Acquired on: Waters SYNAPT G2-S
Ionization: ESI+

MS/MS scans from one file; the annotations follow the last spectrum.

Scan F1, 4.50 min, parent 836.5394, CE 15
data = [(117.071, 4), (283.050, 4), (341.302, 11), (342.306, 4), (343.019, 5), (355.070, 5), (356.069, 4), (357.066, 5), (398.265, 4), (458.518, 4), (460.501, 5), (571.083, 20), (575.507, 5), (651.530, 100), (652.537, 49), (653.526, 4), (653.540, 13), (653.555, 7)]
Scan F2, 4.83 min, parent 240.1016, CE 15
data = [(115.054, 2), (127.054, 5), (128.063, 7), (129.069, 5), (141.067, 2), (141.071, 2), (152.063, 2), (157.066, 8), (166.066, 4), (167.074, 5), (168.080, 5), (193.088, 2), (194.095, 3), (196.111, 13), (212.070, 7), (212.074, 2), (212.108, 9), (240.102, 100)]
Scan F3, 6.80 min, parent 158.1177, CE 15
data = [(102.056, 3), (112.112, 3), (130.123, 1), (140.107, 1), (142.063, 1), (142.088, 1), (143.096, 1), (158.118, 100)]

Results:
F1 (836.5394): Lipid: PS 40:6 (C46H78NO10P, [M+H]+). Sum composition; the individual chains are not resolved.
Assigned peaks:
  m/z 117.071 C9H9+
  m/z 357.066 C22H14O3P+
  m/z 398.265 C18H41NO6P+
  m/z 653.555 C43H73O4+ loss of C3H6NO6P
F2 (240.1016): Tentative composition C15H14NO2+. Confidence 0.84.
Assigned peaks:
  m/z 115.054 C9H7+ loss of C6H7NO2
  m/z 127.054 C10H7+ loss of C5H7NO2
  m/z 128.063 C10H8+•
  m/z 141.071 C11H9+ loss of C4H5NO2
  m/z 152.063 C12H8+•
  m/z 157.066 C11H9O+ loss of C4H5NO
  m/z 166.066 C12H8N+ loss of C3H6O2
  m/z 167.074 C12H9N+•
  m/z 168.080 C12H10N+ loss of C3H4O2
  m/z 193.088 C14H11N+•
  m/z 196.111 C14H14N+ loss of CO2
  m/z 212.070 C13H10NO2+ loss of C2H4
  m/z 212.108 C14H14NO+ loss of CO
  m/z 240.102 C15H14NO2+ precursor
F3 (158.1177): Likely formula C8H15NO2 ([M+H]+, ion C8H16NO2+).
Assigned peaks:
  m/z 102.056 C4H8NO2+ loss of C4H8
  m/z 112.112 C7H14N+ loss of CH2O2
  m/z 130.123 C7H16NO+ loss of CO
  m/z 140.107 C8H14NO+ loss of H2O
  m/z 158.118 C8H16NO2+ precursor
